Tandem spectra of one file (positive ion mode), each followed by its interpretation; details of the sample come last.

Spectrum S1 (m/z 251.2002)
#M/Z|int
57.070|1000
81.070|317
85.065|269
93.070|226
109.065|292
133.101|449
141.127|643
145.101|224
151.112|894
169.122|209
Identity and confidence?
The ion is C16H27O2+. Elutes at 6.7 min.
Fragment ions: 169.122: C10H17O2+ (C6H10 lost) | 141.127: C9H17O+ | 109.065: C7H9O+ | 93.070: C7H9+ | 85.065: C5H9O+ | 81.070: C6H9+ | 57.070: C4H9+

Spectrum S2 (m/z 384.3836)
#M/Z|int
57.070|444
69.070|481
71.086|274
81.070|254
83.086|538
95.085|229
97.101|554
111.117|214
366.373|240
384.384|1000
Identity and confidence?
The ion is C24H50NO2+. Elutes at 6.7 min.
Fragment ions: 384.384: C24H50NO2+ (precursor) | 366.373: C24H48NO+ (H2O lost) | 111.117: C8H15+ | 97.101: C7H13+ | 95.085: C7H11+ | 83.086: C6H11+ | 81.070: C6H9+ | 71.086: C5H11+ | 69.070: C5H9+ | 57.070: C4H9+

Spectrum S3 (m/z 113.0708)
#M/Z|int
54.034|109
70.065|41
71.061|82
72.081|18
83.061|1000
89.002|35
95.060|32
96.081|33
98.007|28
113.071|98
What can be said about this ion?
The ion is C5H9N2O+. Elutes at 6.7 min.
Chance of each structure for C5H8N2O [M+H]+: 2H-pyrimidin-1-ylmethanol, OCN1C=CC=NC1, p=0.24 | N#CCCN1COC1 (in silico), p=0.03 | something else, p=0.73
Fragment ions: 113.071: C5H9N2O+ (precursor) | 83.061: C4H7N2+ (CH2O lost) | 71.061: C3H7N2+ (C2H2O lost) | 70.065: C4H8N+ (HNCO lost) | 54.034: C3H4N+ (C2H5NO lost)

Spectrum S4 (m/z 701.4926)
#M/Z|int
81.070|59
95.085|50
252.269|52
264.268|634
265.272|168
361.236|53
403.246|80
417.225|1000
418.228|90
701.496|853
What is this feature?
Unknown. Elutes at 6.7 min.

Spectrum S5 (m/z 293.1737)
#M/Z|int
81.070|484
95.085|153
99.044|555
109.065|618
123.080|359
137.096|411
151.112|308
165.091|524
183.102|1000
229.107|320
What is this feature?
The ion is C17H25O4+. Elutes at 6.8 min.
Fragment ions: 183.102: C10H15O3+ | 165.091: C10H13O2+ | 137.096: C9H13O+ | 109.065: C7H9O+ | 99.044: C5H7O2+ | 95.085: C7H11+ | 81.070: C6H9+

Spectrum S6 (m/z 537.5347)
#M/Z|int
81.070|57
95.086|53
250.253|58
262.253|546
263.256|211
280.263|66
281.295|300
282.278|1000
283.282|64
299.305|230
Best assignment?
C34H69N2O2+; most likely C34H68N2O2 as [M+H]+. No structure assigned. Elutes at 7.0 min.
Chance of each structure for C34H68N2O2 [M+H]+: N-[2-(hexadecanoylamino)ethyl]hexadecanamide, CCCCCCCCCCCCCCCC(=O)NCCNC(=O)CCCCCCCCCCCCCCC, p=0.45 | 2-hexyl-N-[2-(2-hexyldecanoylamino)ethyl]decanamide, CCCCCCCCC(CCCCCC)C(=O)NCCNC(=O)C(CCCCCC)CCCCCCCC, p=0.04 | something else, p=0.51
Fragment ions: 299.305: C18H39N2O+ | 282.278: C18H36NO+ | 281.295: C18H37N2+ | 280.263: C18H34NO+ | 262.253: C18H32N+ | 250.253: C17H32N+ | 95.086: C7H11+ | 81.070: C6H9+

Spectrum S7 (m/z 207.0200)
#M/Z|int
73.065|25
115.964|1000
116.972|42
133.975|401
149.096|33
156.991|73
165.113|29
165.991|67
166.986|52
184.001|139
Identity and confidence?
Not annotated. Elutes at 7.0 min.

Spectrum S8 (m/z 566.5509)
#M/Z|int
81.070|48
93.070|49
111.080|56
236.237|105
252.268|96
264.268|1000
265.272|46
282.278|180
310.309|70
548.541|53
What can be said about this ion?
ceramide; Cer 18:1;O2/18:0; C36H71NO3; [M+H]+. Double-bond positions are not determined. Elutes at 7.0 min.
Fragment ions: 548.541: C36H70NO2+ (H2O lost) | 310.309: C20H40NO+ | 282.278: C18H36NO+ | 264.268: C18H34N+ | 252.268: C17H34N+ | 236.237: C16H30N+ | 111.080: C7H11O+ | 93.070: C7H9+ | 81.070: C6H9+

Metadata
Organism: Homo sapiens
Instrument: Q Exactive
Sample metadata: method: C18 positive ESI, Q Exactive; extract: ethanol-water (9:1); material: oral cavity; clinical group: healthy
Dataset: Amerindians UrbanizationGradient
